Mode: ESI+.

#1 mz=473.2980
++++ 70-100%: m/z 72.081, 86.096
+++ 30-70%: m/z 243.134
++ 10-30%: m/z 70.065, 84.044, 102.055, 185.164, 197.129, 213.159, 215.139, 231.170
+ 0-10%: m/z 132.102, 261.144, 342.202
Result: Likely formula C22H40N4O7 ([M+H]+, ion C22H41N4O7+). Confidence 1.00. Observed at 259 s.
Peaks:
- 342.202 C16H28N3O5+
- 261.144 C11H21N2O5+
- 243.134 C11H19N2O4+
- 231.170 C11H23N2O3+
- 215.139 C10H19N2O3+
- 213.159 C11H21N2O2+
- 197.129 C10H17N2O2+
- 185.164 C10H21N2O+
- 132.102 C6H14NO2+
- 102.055 C4H8NO2+
- 86.096 C5H12N+
- 84.044 C4H6NO+
- 72.081 C4H10N+
- 70.065 C4H8N+

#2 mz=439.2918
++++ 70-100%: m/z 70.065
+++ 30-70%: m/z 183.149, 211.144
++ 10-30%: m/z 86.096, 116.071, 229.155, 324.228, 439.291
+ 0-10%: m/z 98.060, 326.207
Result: Likely formula C22H38N4O5 ([M+H]+, ion C22H39N4O5+). Likely class: Polypeptides. Confidence 0.97. Observed at 260 s.
Peaks:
- 439.291 C22H39N4O5+ (precursor)
- 324.228 C17H30N3O3+
- 229.155 C11H21N2O3+
- 211.144 C11H19N2O2+
- 183.149 C10H19N2O+
- 116.071 C5H10NO2+
- 86.096 C5H12N+
- 70.065 C4H8N+
Possible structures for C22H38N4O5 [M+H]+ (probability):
- CC(C)CC(N)C(=O)N1CCCC1C(=O)N1CCCC1C(=O)NC(CC(C)C)C(=O)O: 4%
- CCC(C)C(NC(=O)C1CCCN1C(=O)C1CCCN1C(=O)C(N)CC(C)C)C(=O)O (in silico): 4%
- CCC(C)C(N)C(=O)N1CCCC1C(=O)N1CCCC1C(=O)NC(C(=O)O)C(C)CC (in silico): 3%
- CCC(C)C(N)C(=O)N1CCCC1C(=O)N1CCCC1C(=O)NC(CC(C)C)C(=O)O (in silico): 3%
- other: 86%

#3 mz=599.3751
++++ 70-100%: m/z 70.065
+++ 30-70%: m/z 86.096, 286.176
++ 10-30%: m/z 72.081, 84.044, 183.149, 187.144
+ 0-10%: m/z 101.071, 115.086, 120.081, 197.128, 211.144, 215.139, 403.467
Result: Likely formula C28H50N6O8 ([M+H]+, ion C28H51N6O8+). Confidence 0.96. Observed at 263 s.
Peaks:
- 286.176 C13H24N3O4+
- 215.139 C10H19N2O3+
- 211.144 C11H19N2O2+
- 197.128 C10H17N2O2+
- 187.144 C9H19N2O2+
- 183.149 C10H19N2O+
- 120.081 C8H10N+
- 115.086 C5H11N2O+
- 101.071 C4H9N2O+
- 86.096 C5H12N+
- 84.044 C4H6NO+
- 72.081 C4H10N+
- 70.065 C4H8N+

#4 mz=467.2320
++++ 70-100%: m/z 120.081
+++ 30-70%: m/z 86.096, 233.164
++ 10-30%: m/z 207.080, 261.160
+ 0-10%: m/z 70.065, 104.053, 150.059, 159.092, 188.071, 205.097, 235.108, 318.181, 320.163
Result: Likely formula C22H34N4O5S ([M+H]+, ion C22H35N4O5S+). Likely class: Polypeptides. Confidence 0.97. Observed at 264 s.
Peaks:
- 320.163 C13H26N3O4S+
- 318.181 C17H24N3O3+
- 261.160 C15H21N2O2+
- 233.164 C14H21N2O+
- 205.097 C11H13N2O2+
- 150.059 C5H12NO2S+
- 120.081 C8H10N+
- 86.096 C5H12N+
- 70.065 C4H8N+

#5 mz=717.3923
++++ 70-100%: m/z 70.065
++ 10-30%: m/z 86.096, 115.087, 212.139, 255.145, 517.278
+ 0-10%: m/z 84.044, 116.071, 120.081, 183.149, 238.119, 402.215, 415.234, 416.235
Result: Likely formula C34H52N8O9 ([M+H]+, ion C34H53N8O9+). Confidence 0.96. Observed at 264 s.
Peaks:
- 238.119 C11H16N3O3+
- 212.139 C10H18N3O2+
- 183.149 C10H19N2O+
- 120.081 C8H10N+
- 116.071 C5H10NO2+
- 115.087 C5H11N2O+
- 86.096 C5H12N+
- 84.044 C4H6NO+
- 70.065 C4H8N+

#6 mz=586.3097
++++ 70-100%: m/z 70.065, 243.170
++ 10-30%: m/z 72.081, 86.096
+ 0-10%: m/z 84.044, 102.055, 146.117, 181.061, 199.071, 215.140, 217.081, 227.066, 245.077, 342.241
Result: Ion formula C26H44N5O10+; adduct and structure open. Likely class: Polypeptides. Confidence 0.98. Observed at 267 s.
Peaks:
- 245.077 C9H13N2O6+
- 243.170 C12H23N2O3+
- 199.071 C8H11N2O4+
- 181.061 C8H9N2O3+
- 146.117 C7H16NO2+
- 102.055 C4H8NO2+
- 86.096 C5H12N+
- 84.044 C4H6NO+
- 72.081 C4H10N+
- 70.065 C4H8N+

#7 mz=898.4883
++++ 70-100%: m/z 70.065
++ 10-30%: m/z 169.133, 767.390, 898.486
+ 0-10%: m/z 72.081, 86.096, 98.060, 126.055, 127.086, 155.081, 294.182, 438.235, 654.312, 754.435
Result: Likely formula C40H67N9O14 ([M+H]+, ion C40H68N9O14+). Likely class: Polypeptides. Confidence 0.91. Observed at 269 s.
Peaks:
- 898.486 C40H68N9O14+ (precursor)
- 169.133 C9H17N2O+
- 155.081 C7H11N2O2+
- 127.086 C6H11N2O+
- 126.055 C6H8NO2+
- 98.060 C5H8NO+
- 86.096 C5H12N+
- 72.081 C4H10N+
- 70.065 C4H8N+

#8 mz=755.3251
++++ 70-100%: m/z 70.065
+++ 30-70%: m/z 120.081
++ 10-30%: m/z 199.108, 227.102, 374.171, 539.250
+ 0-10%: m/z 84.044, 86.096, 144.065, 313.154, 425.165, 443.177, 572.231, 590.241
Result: Likely formula C36H46N6O12 ([M+H]+, ion C36H47N6O12+). Likely class: Polypeptides. Confidence 0.90. Observed at 269 s.
Peaks:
- 443.177 C18H27N4O9+
- 374.171 C19H24N3O5+
- 313.154 C18H21N2O3+
- 227.102 C10H15N2O4+
- 199.108 C9H15N2O3+
- 144.065 C6H10NO3+
- 120.081 C8H10N+
- 86.096 C5H12N+
- 84.044 C4H6NO+
- 70.065 C4H8N+
Possible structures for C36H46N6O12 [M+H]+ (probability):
- NC(CO)C(=O)NC(CCC(=O)O)C(=O)N1CCCC1C(=O)NC(CCC(=O)O)C(=O)NC(Cc1ccccc1)C(=O)NC(Cc1ccccc1)C(=O)O (in silico): 11%
- other: 89%

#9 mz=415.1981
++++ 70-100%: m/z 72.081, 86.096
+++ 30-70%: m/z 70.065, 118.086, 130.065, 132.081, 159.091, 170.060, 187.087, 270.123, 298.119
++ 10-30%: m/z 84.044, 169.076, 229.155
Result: Likely formula C21H26N4O5 ([M+H]+, ion C21H27N4O5+). Likely class: Carboxylic acids and derivatives. Confidence 0.95. Observed at 270 s.
Peaks:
- 298.119 C16H16N3O3+
- 270.123 C15H16N3O2+
- 229.155 C11H21N2O3+
- 187.087 C11H11N2O+
- 170.060 C11H8NO+
- 169.076 C11H9N2+
- 159.091 C10H11N2+
- 132.081 C9H10N+
- 130.065 C9H8N+
- 118.086 C5H12NO2+
- 86.096 C5H12N+
- 84.044 C4H6NO+
- 72.081 C4H10N+
- 70.065 C4H8N+
Possible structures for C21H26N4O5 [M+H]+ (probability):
- CC(C)C(NC(=O)C(Cc1c[nH]c2ccccc12)NC(=O)C1CCC(=O)N1)C(=O)O (in silico): 17%
- other: 83%

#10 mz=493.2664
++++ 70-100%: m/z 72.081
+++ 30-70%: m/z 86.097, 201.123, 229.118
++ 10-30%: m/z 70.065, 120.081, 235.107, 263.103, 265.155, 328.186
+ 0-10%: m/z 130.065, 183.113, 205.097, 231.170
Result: Likely formula C24H36N4O7 ([M+H]+, ion C24H37N4O7+). Likely class: Polypeptides. Confidence 0.98. Observed at 272 s.
Peaks:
- 328.186 C15H26N3O5+
- 265.155 C14H21N2O3+
- 263.103 C13H15N2O4+
- 235.107 C12H15N2O3+
- 231.170 C11H23N2O3+
- 229.118 C10H17N2O4+
- 205.097 C11H13N2O2+
- 201.123 C9H17N2O3+
- 183.113 C9H15N2O2+
- 130.065 C9H8N+
- 120.081 C8H10N+
- 86.097 C5H12N+
- 72.081 C4H10N+
- 70.065 C4H8N+

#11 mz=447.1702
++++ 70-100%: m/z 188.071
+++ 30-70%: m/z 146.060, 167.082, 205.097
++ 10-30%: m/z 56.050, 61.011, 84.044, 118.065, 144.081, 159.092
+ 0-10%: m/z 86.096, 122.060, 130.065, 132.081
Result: Likely formula C21H26N4O5S ([M+H]+, ion C21H27N4O5S+). Likely class: Carboxylic acids and derivatives. Confidence 1.00. Observed at 273 s.
Peaks:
- 205.097 C11H13N2O2+
- 188.071 C11H10NO2+
- 167.082 C8H11N2O2+
- 159.092 C10H11N2+
- 146.060 C9H8NO+
- 144.081 C10H10N+
- 132.081 C9H10N+
- 130.065 C9H8N+
- 122.060 C7H8NO+
- 118.065 C8H8N+
- 86.096 C5H12N+
- 84.044 C4H6NO+
- 61.011 C2H5S+
- 56.050 C3H6N+
Possible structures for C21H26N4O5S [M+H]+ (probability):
- CSCCC(NC(=O)C1CCC(=O)N1)C(=O)NC(Cc1c[nH]c2ccccc12)C(=O)O (in silico): 22%
- other: 78%

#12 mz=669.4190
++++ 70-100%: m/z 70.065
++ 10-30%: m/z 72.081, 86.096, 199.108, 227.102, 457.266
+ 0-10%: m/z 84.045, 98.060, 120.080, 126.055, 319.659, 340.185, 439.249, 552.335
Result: Likely formula C32H56N6O9 ([M+H]+, ion C32H57N6O9+). Likely class: Polypeptides. Confidence 0.98. Observed at 273 s.
Peaks:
- 457.266 C21H37N4O7+
- 227.102 C10H15N2O4+
- 199.108 C9H15N2O3+
- 86.096 C5H12N+
- 72.081 C4H10N+
- 70.065 C4H8N+

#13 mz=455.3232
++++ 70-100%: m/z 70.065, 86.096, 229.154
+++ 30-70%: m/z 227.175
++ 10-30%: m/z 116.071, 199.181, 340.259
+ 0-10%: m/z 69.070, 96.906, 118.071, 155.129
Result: Likely formula C23H42N4O5 ([M+H]+, ion C23H43N4O5+). Likely class: Polypeptides. Confidence 0.98. Observed at 275 s.
Peaks:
- 340.259 C18H34N3O3+
- 229.154 C11H21N2O3+
- 227.175 C12H23N2O2+
- 199.181 C11H23N2O+
- 116.071 C5H10NO2+
- 86.096 C5H12N+
- 70.065 C4H8N+

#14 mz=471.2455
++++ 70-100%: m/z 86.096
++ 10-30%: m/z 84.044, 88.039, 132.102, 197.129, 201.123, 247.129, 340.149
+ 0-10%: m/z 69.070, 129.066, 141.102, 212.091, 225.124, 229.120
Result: Likely formula C21H34N4O8 ([M+H]+, ion C21H35N4O8+). Confidence 0.97. Observed at 275 s.
Peaks:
- 340.149 C15H22N3O6+
- 247.129 C10H19N2O5+
- 225.124 C11H17N2O3+
- 201.123 C9H17N2O3+
- 197.129 C10H17N2O2+
- 141.102 C7H13N2O+
- 132.102 C6H14NO2+
- 129.066 C5H9N2O2+
- 88.039 C3H6NO2+
- 86.096 C5H12N+
- 84.044 C4H6NO+
- 69.070 C5H9+

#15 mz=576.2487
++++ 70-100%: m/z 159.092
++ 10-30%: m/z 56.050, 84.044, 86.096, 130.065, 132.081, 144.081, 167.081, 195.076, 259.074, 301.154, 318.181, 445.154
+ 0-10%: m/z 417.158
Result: Likely formula C27H37N5O7S ([M+H]+, ion C27H38N5O7S+). Likely class: Polypeptides. Confidence 0.96. Observed at 277 s.
Peaks:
- 445.154 C21H25N4O5S+
- 417.158 C20H25N4O4S+
- 318.181 C17H24N3O3+
- 195.076 C9H11N2O3+
- 167.081 C8H11N2O2+
- 159.092 C10H11N2+
- 144.081 C10H10N+
- 132.081 C9H10N+
- 130.065 C9H8N+
- 86.096 C5H12N+
- 84.044 C4H6NO+
- 56.050 C3H6N+

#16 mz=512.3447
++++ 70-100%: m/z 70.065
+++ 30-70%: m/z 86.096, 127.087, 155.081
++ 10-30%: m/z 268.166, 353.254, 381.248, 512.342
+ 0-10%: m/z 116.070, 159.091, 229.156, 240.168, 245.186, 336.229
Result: Likely formula C25H45N5O6 ([M+H]+, ion C25H46N5O6+). Likely class: Polypeptides. Confidence 0.99. Observed at 279 s.
Peaks:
- 512.342 C25H46N5O6+ (precursor)
- 353.254 C18H33N4O3+
- 268.166 C13H22N3O3+
- 245.186 C12H25N2O3+
- 159.091 C10H11N2+
- 155.081 C7H11N2O2+
- 127.087 C6H11N2O+
- 116.070 C5H10NO2+
- 86.096 C5H12N+
- 70.065 C4H8N+

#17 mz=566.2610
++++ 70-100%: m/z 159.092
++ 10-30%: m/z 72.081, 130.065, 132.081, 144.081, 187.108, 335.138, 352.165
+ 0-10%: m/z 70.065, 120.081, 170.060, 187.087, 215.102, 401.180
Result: Likely formula C29H35N5O7 ([M+H]+, ion C29H36N5O7+). Likely class: Polypeptides. Confidence 0.95. Observed at 280 s.
Peaks:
- 352.165 C20H22N3O3+
- 335.138 C20H19N2O3+
- 187.108 C8H15N2O3+
- 170.060 C11H8NO+
- 159.092 C10H11N2+
- 144.081 C10H10N+
- 132.081 C9H10N+
- 130.065 C9H8N+
- 120.081 C8H10N+
- 72.081 C4H10N+
- 70.065 C4H8N+
Possible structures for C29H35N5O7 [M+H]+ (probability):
- CC(C)C(NC(=O)C(N)CC(=O)O)C(=O)NC(Cc1c[nH]c2ccccc12)C(=O)NC(Cc1ccccc1)C(=O)O (in silico): 13%
- CC(C)C(N)C(=O)NC(CC(=O)O)C(=O)NC(Cc1c[nH]c2ccccc12)C(=O)NC(Cc1ccccc1)C(=O)O (in silico): 5%
- other: 82%

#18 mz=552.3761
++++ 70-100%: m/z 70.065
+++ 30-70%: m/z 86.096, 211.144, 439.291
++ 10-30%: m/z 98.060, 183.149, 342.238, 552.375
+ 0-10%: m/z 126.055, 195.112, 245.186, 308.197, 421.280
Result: Likely formula C28H49N5O6 ([M+H]+, ion C28H50N5O6+). Confidence 0.97. Observed at 281 s.
Peaks:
- 552.375 C28H50N5O6+ (precursor)
- 439.291 C22H39N4O5+
- 421.280 C22H37N4O4+
- 342.238 C17H32N3O4+
- 245.186 C12H25N2O3+
- 211.144 C11H19N2O2+
- 183.149 C10H19N2O+
- 126.055 C6H8NO2+
- 98.060 C5H8NO+
- 86.096 C5H12N+
- 70.065 C4H8N+

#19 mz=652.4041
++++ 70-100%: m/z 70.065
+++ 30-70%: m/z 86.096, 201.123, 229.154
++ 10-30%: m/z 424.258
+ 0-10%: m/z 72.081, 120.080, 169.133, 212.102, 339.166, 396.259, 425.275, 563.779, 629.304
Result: Likely formula C31H53N7O8 ([M+H]+, ion C31H54N7O8+). Confidence 0.96. Observed at 282 s.
Peaks:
- 425.275 C21H37N4O5+
- 424.258 C22H36N2O6+•
- 396.259 C18H38NO8+
- 339.166 C15H23N4O5+
- 229.154 C11H21N2O3+
- 212.102 C9H14N3O3+
- 201.123 C9H17N2O3+
- 169.133 C9H17N2O+
- 120.080 C8H10N+
- 86.096 C5H12N+
- 72.081 C4H10N+
- 70.065 C4H8N+

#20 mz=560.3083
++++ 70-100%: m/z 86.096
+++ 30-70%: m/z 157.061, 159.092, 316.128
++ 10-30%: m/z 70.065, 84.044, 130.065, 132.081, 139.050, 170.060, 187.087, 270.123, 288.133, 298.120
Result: Likely formula C28H41N5O7 ([M+H]+, ion C28H42N5O7+). Confidence 0.99. Observed at 284 s.
Peaks:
- 316.128 C16H18N3O4+
- 288.133 C15H18N3O3+
- 270.123 C15H16N3O2+
- 187.087 C11H11N2O+
- 170.060 C11H8NO+
- 159.092 C10H11N2+
- 157.061 C6H9N2O3+
- 139.050 C6H7N2O2+
- 132.081 C9H10N+
- 130.065 C9H8N+
- 86.096 C5H12N+
- 84.044 C4H6NO+
- 70.065 C4H8N+
Possible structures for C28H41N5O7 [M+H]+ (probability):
- CCC(C)C(NC(=O)C(Cc1c[nH]c2ccccc12)NC(=O)C(N)CCC(=O)O)C(=O)NC(CC(C)C)C(=O)O (in silico): 5%
- CCC(C)C(NC(=O)C(NC(=O)C(Cc1c[nH]c2ccccc12)NC(=O)C(N)CCC(=O)O)C(C)CC)C(=O)O (in silico): 4%
- CCC(C)C(NC(=O)C(CC(C)C)NC(=O)C(Cc1c[nH]c2ccccc12)NC(=O)C(N)CCC(=O)O)C(=O)O (in silico): 3%
- other: 88%

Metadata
Source: Homo sapiens
Acquired on: Q Exactive
Treatment: before Trikafta
Clinical group: cystic fibrosis
Project: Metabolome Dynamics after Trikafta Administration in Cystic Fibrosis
Tags: Cystic fibrosis, TRIKAFTA
MassIVE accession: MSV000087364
